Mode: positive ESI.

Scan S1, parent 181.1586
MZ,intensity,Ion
55.0548,26,C4H7+ (C8H14O lost)
67.0546,31,C5H7+ (C7H14O lost)
69.0703,27,C5H9+ (C7H12O lost)
79.0545,24,C6H7+ (C6H14O lost)
81.0701,77,C6H9+ (C6H12O lost)
83.0858,44,C6H11+ (C6H10O lost)
85.0650,17,C5H9O+ (C7H12 lost)
93.0700,40,C7H9+ (C5H12O lost)
95.0856,56,C7H11+ (C5H10O lost)
97.1013,23,C7H13+ (C5H8O lost)
107.0856,50,C8H11+ (C4H10O lost)
121.1013,90,C9H13+ (C3H8O lost)
163.1483,100,C12H19+ (H2O lost)
181.1589,88,C12H21O+ (precursor)
-> Composition C12H21O+; not identified further. Elutes at 5.6 min.

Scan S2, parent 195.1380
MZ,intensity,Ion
67.0546,26,C5H7+ (C7H12O2 lost)
79.0545,19,C6H7+ (C6H12O2 lost)
81.0701,58,C6H9+ (C6H10O2 lost)
93.0700,65,C7H9+ (C5H10O2 lost)
95.0856,46,C7H11+ (C5H8O2 lost)
107.0856,25,C8H11+ (C4H8O2 lost)
121.0649,11,C8H9O+ (C4H10O lost)
121.1013,11,C9H13+ (C3H6O2 lost)
133.1012,16,C10H13+ (C2H6O2 lost)
135.1169,100,C10H15+ (C2H4O2 lost)
149.1326,38,C11H17+ (CH2O2 lost)
159.1170,23,C12H15+ (2 H2O lost)
177.1276,37,C12H17O+ (H2O lost)
195.1379,42,C12H19O2+ (precursor)
-> Composition C12H19O2+; not identified further. Elutes at 5.6 min.

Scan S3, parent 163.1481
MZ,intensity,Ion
67.0546,11,C5H7+ (C7H12 lost)
69.0703,7,C5H9+ (C7H10 lost)
79.0545,22,C6H7+ (C6H12 lost)
81.0701,33,C6H9+ (C6H10 lost)
83.0858,6,C6H11+ (C6H8 lost)
91.0543,4,C7H7+ (C5H12 lost)
93.0700,34,C7H9+ (C5H10 lost)
95.0857,28,C7H11+ (C5H8 lost)
107.0856,45,C8H11+ (C4H8 lost)
117.0700,6,
121.1013,73,C9H13+ (C3H6 lost)
135.1169,9,C10H15+ (C2H4 lost)
145.0648,4,
163.1483,100,C12H19+ (precursor)
-> Composition C12H19+; not identified further. Elutes at 5.8 min.

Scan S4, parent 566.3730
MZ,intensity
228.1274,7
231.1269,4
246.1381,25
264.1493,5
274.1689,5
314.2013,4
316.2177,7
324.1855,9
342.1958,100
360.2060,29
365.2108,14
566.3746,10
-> Unknown. Elutes at 6.0 min.

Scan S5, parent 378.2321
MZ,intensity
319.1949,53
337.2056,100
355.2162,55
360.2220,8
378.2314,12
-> No annotation. Elutes at 6.5 min.

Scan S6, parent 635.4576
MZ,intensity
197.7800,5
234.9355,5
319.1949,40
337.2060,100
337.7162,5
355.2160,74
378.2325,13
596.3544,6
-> Unknown. Elutes at 6.5 min.

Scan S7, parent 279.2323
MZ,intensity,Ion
67.0547,71,C5H7+
69.0703,48,C5H9+
71.0859,43,C5H11+
81.0702,89,C6H9+ (C12H22O2 lost)
93.0701,41,C7H9+ (C11H22O2 lost)
95.0857,90,C7H11+ (C11H20O2 lost)
107.0857,35,C8H11+ (C10H20O2 lost)
109.1013,53,C8H13+ (C10H18O2 lost)
121.1013,33,C9H13+ (C9H18O2 lost)
135.1170,39,C10H15+ (C8H16O2 lost)
147.1171,33,C11H15+ (C7H16O2 lost)
149.0235,38,
153.1276,34,C10H17O+ (C8H14O lost)
279.2321,100,C18H31O2+ (precursor)
-> Composition C18H31O2+; not identified further. Likely class: Fatty Acyls. Elutes at 6.9 min.

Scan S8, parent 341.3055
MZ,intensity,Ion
57.0340,16,C3H5O+
57.0704,64,C4H9+
67.0548,6,C5H7+
69.0702,9,C5H9+
71.0859,47,C5H11+
81.0700,16,C6H9+
83.0857,17,C6H11+
85.1014,31,C6H13+
95.0857,29,C7H11+
97.1014,13,C7H13+
109.1013,14,C8H13+
111.1169,6,C8H15+
123.1169,7,C9H15+
341.3055,100,C21H41O3+ (precursor)
-> Composition C21H41O3+; not identified further. Likely class: Glycerolipids. Elutes at 8.4 min.

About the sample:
Study organism: Bacteria
MS platform: Q Exactive
Sample: strain: JB182
Study: Cheese culture extracts 20190516
Repository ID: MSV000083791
